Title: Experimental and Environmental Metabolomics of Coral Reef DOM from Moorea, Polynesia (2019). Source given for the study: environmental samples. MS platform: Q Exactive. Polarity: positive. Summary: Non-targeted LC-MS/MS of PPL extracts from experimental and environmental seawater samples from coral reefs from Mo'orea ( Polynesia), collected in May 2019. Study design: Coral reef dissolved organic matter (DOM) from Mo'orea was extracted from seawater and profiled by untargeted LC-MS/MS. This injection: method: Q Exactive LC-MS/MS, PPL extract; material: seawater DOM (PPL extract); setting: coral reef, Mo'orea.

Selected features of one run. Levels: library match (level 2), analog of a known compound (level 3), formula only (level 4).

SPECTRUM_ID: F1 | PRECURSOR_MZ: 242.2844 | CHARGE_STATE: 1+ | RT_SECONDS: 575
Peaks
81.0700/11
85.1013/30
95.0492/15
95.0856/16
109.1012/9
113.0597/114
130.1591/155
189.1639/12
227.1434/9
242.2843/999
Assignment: Composition C16H36N+; not identified further. Likely class: Organonitrogen compounds.
Annotated peaks: m/z 85.1013 C6H13+; m/z 130.1591 C8H20N+; m/z 242.2843 precursor

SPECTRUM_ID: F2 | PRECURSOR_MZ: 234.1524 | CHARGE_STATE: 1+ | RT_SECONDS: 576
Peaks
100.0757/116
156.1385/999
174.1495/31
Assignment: Tentative composition C11H24NO2S+.
Annotated peaks: m/z 100.0757 C5H10NO+; m/z 156.1385 C9H18NO+ loss of C2H6OS

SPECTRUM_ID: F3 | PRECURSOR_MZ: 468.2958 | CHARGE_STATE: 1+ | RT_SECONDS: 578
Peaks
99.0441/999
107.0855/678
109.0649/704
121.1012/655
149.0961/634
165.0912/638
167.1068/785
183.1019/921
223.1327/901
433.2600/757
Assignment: Tentative composition C25H42NO7+.
Annotated peaks: m/z 99.0441 C5H7O2+; m/z 107.0855 C8H11+; m/z 109.0649 C7H9O+; m/z 165.0912 C10H13O2+; m/z 167.1068 C10H15O2+; m/z 183.1019 C10H15O3+; m/z 223.1327 C13H19O3+; m/z 433.2600 C25H37O6+ loss of H2O + NH3

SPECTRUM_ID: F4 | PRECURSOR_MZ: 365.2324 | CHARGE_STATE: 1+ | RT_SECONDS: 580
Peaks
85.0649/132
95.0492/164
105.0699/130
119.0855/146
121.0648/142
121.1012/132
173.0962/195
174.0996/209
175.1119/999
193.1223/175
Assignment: C21H33O5+; most likely C21H32O5 as [M+H]+. No structure assigned.
Ranked candidates for C21H32O5 [M+H]+: Pteridic acid A, CCC1C=CC2(OC1C)OC(C(C)C=CC=CC(=O)O)C(C)C(O)C2C 0.10; CC1CC2CC3(C)OC3C3(C)OOC(C)(C)C3=CCC3(C)CCC1(O2)O3 0.04; other 0.86
Annotated peaks: m/z 85.0649 C5H9O+; m/z 95.0492 C6H7O+; m/z 105.0699 C8H9+; m/z 119.0855 C9H11+; m/z 121.0648 C8H9O+; m/z 173.0962 C12H13O+; m/z 175.1119 C12H15O+; m/z 193.1223 C12H17O2+

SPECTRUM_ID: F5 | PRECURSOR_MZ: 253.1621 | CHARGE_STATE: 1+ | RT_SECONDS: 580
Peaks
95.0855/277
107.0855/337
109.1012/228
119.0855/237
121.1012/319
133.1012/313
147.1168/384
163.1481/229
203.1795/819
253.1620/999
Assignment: Tentative composition C15H25OS+.
Annotated peaks: m/z 95.0855 C7H11+; m/z 107.0855 C8H11+; m/z 109.1012 C8H13+; m/z 119.0855 C9H11+; m/z 147.1168 C11H15+; m/z 163.1481 C12H19+ loss of C3H6OS; m/z 203.1795 C15H23+ loss of H2OS; m/z 253.1620 precursor

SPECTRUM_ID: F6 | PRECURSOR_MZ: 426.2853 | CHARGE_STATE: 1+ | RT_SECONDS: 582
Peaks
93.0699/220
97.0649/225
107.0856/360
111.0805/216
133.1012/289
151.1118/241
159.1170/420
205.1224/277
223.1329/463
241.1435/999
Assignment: C23H40NO6+; most likely C23H36O6 as [M+NH4]+. No structure assigned.
Annotated peaks: m/z 93.0699 C7H9+; m/z 97.0649 C6H9O+; m/z 107.0856 C8H11+; m/z 111.0805 C7H11O+; m/z 151.1118 C10H15O+; m/z 159.1170 C12H15+; m/z 205.1224 C13H17O2+; m/z 223.1329 C13H19O3+; m/z 241.1435 C13H21O4+

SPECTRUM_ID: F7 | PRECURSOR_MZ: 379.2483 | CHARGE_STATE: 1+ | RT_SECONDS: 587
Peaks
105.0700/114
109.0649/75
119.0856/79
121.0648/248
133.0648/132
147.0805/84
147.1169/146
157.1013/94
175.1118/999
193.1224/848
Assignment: Composition C22H35O5+; not identified further.
Annotated peaks: m/z 105.0700 C8H9+; m/z 109.0649 C7H9O+; m/z 119.0856 C9H11+; m/z 121.0648 C8H9O+; m/z 133.0648 C9H9O+; m/z 147.0805 C10H11O+; m/z 147.1169 C11H15+; m/z 157.1013 C12H13+; m/z 175.1118 C12H15O+; m/z 193.1224 C12H17O2+

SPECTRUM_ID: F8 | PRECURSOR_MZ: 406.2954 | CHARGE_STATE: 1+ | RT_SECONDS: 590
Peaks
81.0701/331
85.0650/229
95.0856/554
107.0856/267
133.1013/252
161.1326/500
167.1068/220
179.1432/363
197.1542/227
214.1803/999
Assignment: Composition C24H40NO4+; not identified further.
Annotated peaks: m/z 81.0701 C6H9+; m/z 85.0650 C5H9O+; m/z 95.0856 C7H11+; m/z 107.0856 C8H11+; m/z 161.1326 C12H17+; m/z 167.1068 C10H15O2+; m/z 179.1432 C12H19O+; m/z 197.1542 C12H21O2+; m/z 214.1803 C12H24NO2+

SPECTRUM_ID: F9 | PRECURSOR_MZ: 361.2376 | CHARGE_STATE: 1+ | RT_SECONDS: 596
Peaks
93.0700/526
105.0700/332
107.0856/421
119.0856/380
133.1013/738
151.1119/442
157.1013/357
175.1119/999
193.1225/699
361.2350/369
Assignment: C22H33O4+; most likely C22H32O4 as [M+H]+. No structure assigned.
Annotated peaks: m/z 93.0700 C7H9+; m/z 105.0700 C8H9+; m/z 107.0856 C8H11+; m/z 119.0856 C9H11+; m/z 151.1119 C10H15O+; m/z 157.1013 C12H13+; m/z 175.1119 C12H15O+; m/z 193.1225 C12H17O2+; m/z 361.2350 precursor

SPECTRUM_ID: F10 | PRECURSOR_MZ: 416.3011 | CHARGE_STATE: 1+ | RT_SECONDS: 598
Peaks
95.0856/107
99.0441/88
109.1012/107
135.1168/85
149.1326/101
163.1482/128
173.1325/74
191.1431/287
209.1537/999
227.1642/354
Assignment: C22H42NO6+; most likely C22H38O6 as [M+NH4]+. No structure assigned.
Annotated peaks: m/z 95.0856 C7H11+; m/z 99.0441 C5H7O2+; m/z 109.1012 C8H13+; m/z 135.1168 C10H15+; m/z 149.1326 C11H17+; m/z 163.1482 C12H19+; m/z 173.1325 C13H17+; m/z 191.1431 C13H19O+; m/z 209.1537 C13H21O2+; m/z 227.1642 C13H23O3+

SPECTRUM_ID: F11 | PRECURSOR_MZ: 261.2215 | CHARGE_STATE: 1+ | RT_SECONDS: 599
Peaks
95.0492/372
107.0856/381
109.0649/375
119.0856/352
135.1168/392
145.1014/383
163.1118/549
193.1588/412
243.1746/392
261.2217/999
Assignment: Composition C18H29O+; not identified further.
Ranked candidates for C18H28O [M+H]+: 6,10,14-trimethylpentadeca-3,5,9,13-tetraen-2-one, CC(=O)C=CC=C(C)CCC=C(C)CCC=C(C)C 0.06; CC(=O)C=CC1=C(C)CCC2C(C)(C)CCCC12C 0.06; 5-(1-oxopropan-2-yl)isolongifol-5-ene, CC(C=O)C1=C2C(C)(C)C3CCC2(C3)C(C)(C)CC1 0.03; other 0.85
Annotated peaks: m/z 95.0492 C6H7O+; m/z 107.0856 C8H11+; m/z 109.0649 C7H9O+; m/z 119.0856 C9H11+; m/z 135.1168 C10H15+; m/z 145.1014 C11H13+; m/z 163.1118 C11H15O+ loss of C7H14; m/z 193.1588 C13H21O+ loss of C5H8; m/z 261.2217 precursor

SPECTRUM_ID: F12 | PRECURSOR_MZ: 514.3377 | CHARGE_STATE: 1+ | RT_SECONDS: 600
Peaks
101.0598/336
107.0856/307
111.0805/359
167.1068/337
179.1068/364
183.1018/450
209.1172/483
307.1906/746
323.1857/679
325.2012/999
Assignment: C27H48NO8+; most likely C27H44O8 as [M+NH4]+. No structure assigned.
Annotated peaks: m/z 101.0598 C5H9O2+; m/z 107.0856 C8H11+; m/z 111.0805 C7H11O+; m/z 167.1068 C10H15O2+; m/z 179.1068 C11H15O2+; m/z 183.1018 C10H15O3+; m/z 209.1172 C12H17O3+; m/z 307.1906 C18H27O4+; m/z 323.1857 C18H27O5+; m/z 325.2012 C18H29O5+

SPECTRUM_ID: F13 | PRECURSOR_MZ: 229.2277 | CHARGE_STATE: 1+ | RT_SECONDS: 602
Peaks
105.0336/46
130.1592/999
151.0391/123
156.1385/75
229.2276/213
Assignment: C13H29N2O+; most likely C13H28N2O as [M+H]+. No structure assigned.
Ranked candidates for C13H28N2O [M+H]+: 1,1,3-tributylurea, CCCCNC(=O)N(CCCC)CCCC 0.22; other 0.78
Annotated peaks: m/z 130.1592 C8H20N+ loss of C5H9NO; m/z 156.1385 C9H18NO+ loss of C4H11N; m/z 229.2276 precursor

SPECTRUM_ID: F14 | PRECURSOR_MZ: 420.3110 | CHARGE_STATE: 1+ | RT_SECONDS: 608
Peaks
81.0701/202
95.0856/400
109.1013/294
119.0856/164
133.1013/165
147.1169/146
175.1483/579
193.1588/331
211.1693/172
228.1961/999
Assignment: Composition C25H42NO4+; not identified further.
Annotated peaks: m/z 81.0701 C6H9+; m/z 95.0856 C7H11+; m/z 109.1013 C8H13+; m/z 119.0856 C9H11+; m/z 147.1169 C11H15+; m/z 175.1483 C13H19+; m/z 193.1588 C13H21O+; m/z 211.1693 C13H23O2+; m/z 228.1961 C13H26NO2+

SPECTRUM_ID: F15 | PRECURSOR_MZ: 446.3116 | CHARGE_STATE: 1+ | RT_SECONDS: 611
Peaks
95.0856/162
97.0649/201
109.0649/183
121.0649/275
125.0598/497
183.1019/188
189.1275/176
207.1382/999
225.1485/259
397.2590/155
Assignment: C23H44NO7+; most likely C23H40O7 as [M+NH4]+. No structure assigned.
Annotated peaks: m/z 95.0856 C7H11+; m/z 97.0649 C6H9O+; m/z 109.0649 C7H9O+; m/z 121.0649 C8H9O+; m/z 125.0598 C7H9O2+; m/z 183.1019 C10H15O3+; m/z 189.1275 C13H17O+; m/z 207.1382 C13H19O2+; m/z 225.1485 C13H21O3+; m/z 397.2590 C22H37O6+ loss of CH7NO

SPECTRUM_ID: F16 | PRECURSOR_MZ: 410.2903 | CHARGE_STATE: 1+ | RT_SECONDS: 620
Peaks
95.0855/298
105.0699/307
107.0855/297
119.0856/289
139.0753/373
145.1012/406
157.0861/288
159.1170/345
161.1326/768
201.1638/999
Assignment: C23H40NO5+; most likely C23H36O5 as [M+NH4]+. No structure assigned.
Annotated peaks: m/z 95.0855 C7H11+; m/z 105.0699 C8H9+; m/z 107.0855 C8H11+; m/z 119.0856 C9H11+; m/z 139.0753 C8H11O2+; m/z 145.1012 C11H13+; m/z 157.0861 C8H13O3+; m/z 159.1170 C12H15+; m/z 161.1326 C12H17+; m/z 201.1638 C15H21+

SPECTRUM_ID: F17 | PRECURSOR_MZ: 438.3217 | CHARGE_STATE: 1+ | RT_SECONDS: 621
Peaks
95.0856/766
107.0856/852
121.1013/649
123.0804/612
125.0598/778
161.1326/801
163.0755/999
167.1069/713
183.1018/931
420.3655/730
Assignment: Tentative composition C25H44NO5+.
Annotated peaks: m/z 95.0856 C7H11+; m/z 107.0856 C8H11+; m/z 125.0598 C7H9O2+; m/z 161.1326 C12H17+; m/z 163.0755 C10H11O2+; m/z 167.1069 C10H15O2+; m/z 183.1018 C10H15O3+

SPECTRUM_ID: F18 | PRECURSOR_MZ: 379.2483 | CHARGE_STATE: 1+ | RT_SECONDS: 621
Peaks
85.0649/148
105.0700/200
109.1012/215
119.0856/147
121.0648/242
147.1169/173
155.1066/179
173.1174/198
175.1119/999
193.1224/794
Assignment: Composition C22H35O5+; not identified further.
Annotated peaks: m/z 85.0649 C5H9O+; m/z 105.0700 C8H9+; m/z 109.1012 C8H13+; m/z 119.0856 C9H11+; m/z 121.0648 C8H9O+; m/z 147.1169 C11H15+; m/z 155.1066 C9H15O2+; m/z 173.1174 C9H17O3+; m/z 175.1119 C12H15O+; m/z 193.1224 C12H17O2+

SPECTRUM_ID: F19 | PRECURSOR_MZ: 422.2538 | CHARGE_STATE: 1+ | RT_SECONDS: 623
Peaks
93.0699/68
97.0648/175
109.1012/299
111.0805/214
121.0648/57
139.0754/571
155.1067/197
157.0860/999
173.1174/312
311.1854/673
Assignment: Composition C23H36NO6+; not identified further.
Annotated peaks: m/z 93.0699 C7H9+; m/z 97.0648 C6H9O+; m/z 109.1012 C8H13+; m/z 111.0805 C7H11O+; m/z 121.0648 C8H9O+; m/z 139.0754 C8H11O2+; m/z 155.1067 C9H15O2+; m/z 157.0860 C8H13O3+; m/z 173.1174 C9H17O3+; m/z 311.1854 C17H27O5+

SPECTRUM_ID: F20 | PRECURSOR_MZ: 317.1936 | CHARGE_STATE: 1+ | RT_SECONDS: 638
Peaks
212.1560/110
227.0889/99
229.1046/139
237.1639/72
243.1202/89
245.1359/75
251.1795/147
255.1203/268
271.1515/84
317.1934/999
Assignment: Precursor ion composition C20H29OS+; no structure assigned.
Annotated peaks: m/z 212.1560 C16H20+•; m/z 229.1046 C15H17S+ loss of C5H12O; m/z 237.1639 C18H21+ loss of C2H8OS; m/z 243.1202 C16H19S+ loss of C4H10O; m/z 245.1359 C16H21S+ loss of C4H8O; m/z 251.1795 C19H23+ loss of CH6OS; m/z 255.1203 C17H19S+ loss of C3H10O; m/z 271.1515 C18H23S+ loss of C2H6O; m/z 317.1934 precursor

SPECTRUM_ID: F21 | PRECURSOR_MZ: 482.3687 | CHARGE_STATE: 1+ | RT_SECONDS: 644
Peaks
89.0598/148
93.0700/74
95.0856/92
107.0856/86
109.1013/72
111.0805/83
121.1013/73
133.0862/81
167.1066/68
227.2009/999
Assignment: C24H52NO8+; most likely C24H48O8 as [M+NH4]+. No structure assigned.
Ranked candidates for C24H48O8 [M+NH4]+: CCCCCCCCCCCC(=O)OCCOCCOCCOCCOCCOCCO 0.44; other 0.56
Annotated peaks: m/z 89.0598 C4H9O2+; m/z 93.0700 C7H9+; m/z 95.0856 C7H11+; m/z 107.0856 C8H11+; m/z 109.1013 C8H13+; m/z 111.0805 C7H11O+; m/z 167.1066 C10H15O2+; m/z 227.2009 C14H27O2+

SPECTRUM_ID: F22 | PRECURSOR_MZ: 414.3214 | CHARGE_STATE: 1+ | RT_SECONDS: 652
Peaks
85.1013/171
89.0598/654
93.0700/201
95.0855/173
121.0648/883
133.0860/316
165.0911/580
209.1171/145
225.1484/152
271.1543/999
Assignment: Composition C23H44NO5+; not identified further.
Annotated peaks: m/z 85.1013 C6H13+; m/z 93.0700 C7H9+; m/z 95.0855 C7H11+; m/z 121.0648 C8H9O+; m/z 165.0911 C10H13O2+; m/z 209.1171 C12H17O3+; m/z 225.1484 C13H21O3+; m/z 271.1543 C14H23O5+

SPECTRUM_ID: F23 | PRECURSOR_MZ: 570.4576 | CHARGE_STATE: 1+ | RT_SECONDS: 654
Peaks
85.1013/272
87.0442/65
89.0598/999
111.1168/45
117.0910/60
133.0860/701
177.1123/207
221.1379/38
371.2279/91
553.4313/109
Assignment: Level 3: related to the [M+NH4]+ ion of Polidocanol, CCCCCCCCCCCCOCCOCCOCCOCCOCCOCCOCCOCCOCCO, with -CH2O (-30.0106 Da). Formula C29H60O9, [M+NH4]+. The formula is firmer than the structure.
Annotated peaks: m/z 85.1013 C6H13+; m/z 87.0442 C4H7O2+; m/z 89.0598 C4H9O2+; m/z 111.1168 C8H15+; m/z 117.0910 C6H13O2+; m/z 177.1123 C8H17O4+; m/z 221.1379 C10H21O5+; m/z 371.2279 C16H35O9+; m/z 553.4313 C29H61O9+ loss of NH3

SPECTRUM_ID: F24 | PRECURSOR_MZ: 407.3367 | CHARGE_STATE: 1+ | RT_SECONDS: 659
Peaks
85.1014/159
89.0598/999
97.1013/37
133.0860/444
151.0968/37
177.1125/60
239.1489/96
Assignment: Tentative: Laureth-5 (C22H46O6, [M+H]+), CCCCCCCCCCCCOCCOCCOCCOCCOCCO, or a close isomer. Chain, branch and double-bond positions are not determined. Class: Organooxygen compounds.
Annotated peaks: m/z 85.1014 C6H13+; m/z 97.1013 C7H13+; m/z 151.0968 C6H15O4+; m/z 239.1489 C10H23O6+

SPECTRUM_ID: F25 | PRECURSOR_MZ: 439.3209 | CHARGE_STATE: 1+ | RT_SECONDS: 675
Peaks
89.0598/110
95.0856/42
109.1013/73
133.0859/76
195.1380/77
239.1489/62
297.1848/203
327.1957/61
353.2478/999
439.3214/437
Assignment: Composition C29H43O3+; not identified further.
Annotated peaks: m/z 95.0856 C7H11+; m/z 109.1013 C8H13+; m/z 195.1380 C12H19O2+; m/z 297.1848 C20H25O2+; m/z 327.1957 C21H27O3+; m/z 353.2478 C24H33O2+ loss of C5H10O; m/z 439.3214 precursor

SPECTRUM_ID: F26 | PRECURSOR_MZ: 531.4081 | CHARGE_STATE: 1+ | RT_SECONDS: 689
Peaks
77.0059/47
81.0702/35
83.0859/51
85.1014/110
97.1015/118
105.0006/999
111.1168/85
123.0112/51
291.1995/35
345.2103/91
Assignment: C30H59O5S+; most likely C30H58O5S as [M+H]+. No structure assigned. Likely class: Carboxylic acids and derivatives.
Ranked candidates for C30H58O5S [M+H]+: Didodecyl 3,3'-sulphinylbispropionate, CCCCCCCCCCCCOC(=O)CC[S+]([O-])CCC(=O)OCCCCCCCCCCCC 0.30; CCCCCCCCCCCCOC(=O)CCSCCC(=O)OCCCCCCC(O)CCCCC 0.04; CCCCCCCCCCCCOC(=O)CCSCC(O)C(=O)OCCCCCCCCCCCC 0.03; CCCCCCCCCCCCOC(=O)CCSCCC(=O)OCCCCCCCCCCCCO (in silico) 0.03; other 0.60
Annotated peaks: m/z 77.0059 C2H5OS+; m/z 83.0859 C6H11+; m/z 85.1014 C6H13+; m/z 97.1015 C7H13+; m/z 105.0006 C3H5O2S+; m/z 111.1168 C8H15+; m/z 123.0112 C3H7O3S+; m/z 345.2103 C18H33O4S+

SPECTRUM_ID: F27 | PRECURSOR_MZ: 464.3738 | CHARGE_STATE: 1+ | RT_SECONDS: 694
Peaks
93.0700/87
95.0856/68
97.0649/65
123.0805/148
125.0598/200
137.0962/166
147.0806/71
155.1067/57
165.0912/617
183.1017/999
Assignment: Composition C28H50NO4+; not identified further.
Annotated peaks: m/z 93.0700 C7H9+; m/z 95.0856 C7H11+; m/z 97.0649 C6H9O+; m/z 125.0598 C7H9O2+; m/z 137.0962 C9H13O+; m/z 147.0806 C10H11O+; m/z 155.1067 C9H15O2+; m/z 165.0912 C10H13O2+; m/z 183.1017 C10H15O3+

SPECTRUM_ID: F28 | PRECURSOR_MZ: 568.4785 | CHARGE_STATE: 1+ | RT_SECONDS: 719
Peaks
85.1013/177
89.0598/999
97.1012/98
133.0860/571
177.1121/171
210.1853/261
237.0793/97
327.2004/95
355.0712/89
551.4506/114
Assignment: Composition C30H66NO8+; not identified further. Likely class: Organooxygen compounds.
Annotated peaks: m/z 85.1013 C6H13+; m/z 97.1012 C7H13+; m/z 210.1853 C13H24NO+; m/z 551.4506 C30H63O8+ loss of NH3

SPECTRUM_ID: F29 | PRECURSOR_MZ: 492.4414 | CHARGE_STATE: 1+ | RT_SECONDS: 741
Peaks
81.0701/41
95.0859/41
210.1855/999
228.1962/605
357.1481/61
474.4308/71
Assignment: [M+H]+ of Cer 31:3;O2, C31H57NO3.
Annotated peaks: m/z 81.0701 C6H9+; m/z 95.0859 C7H11+; m/z 210.1855 C13H24NO+; m/z 228.1962 C13H26NO2+; m/z 474.4308 C31H56NO2+ loss of H2O

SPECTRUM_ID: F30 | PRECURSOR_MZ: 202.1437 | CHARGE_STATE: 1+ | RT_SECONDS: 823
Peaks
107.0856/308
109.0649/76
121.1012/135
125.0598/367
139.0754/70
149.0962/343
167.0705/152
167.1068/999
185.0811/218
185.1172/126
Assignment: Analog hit: gamma-Decalactone | CCCCCCC1CCC(=O)O1 | [M+NH4]+ | delta +13.9793 | +O -H2. Likely C10H16O3, observed as [M+NH4]+. Suggests CH2 oxidized to a carbonyl. The formula is firmer than the structure.
Annotated peaks: m/z 107.0856 C8H11+ loss of C2H9NO3; m/z 109.0649 C7H9O+ loss of C3H11NO2; m/z 125.0598 C7H9O2+ loss of C3H11NO; m/z 139.0754 C8H11O2+ loss of C2H9NO; m/z 167.1068 C10H15O2+ loss of H2O + NH3; m/z 185.1172 C10H17O3+ loss of NH3
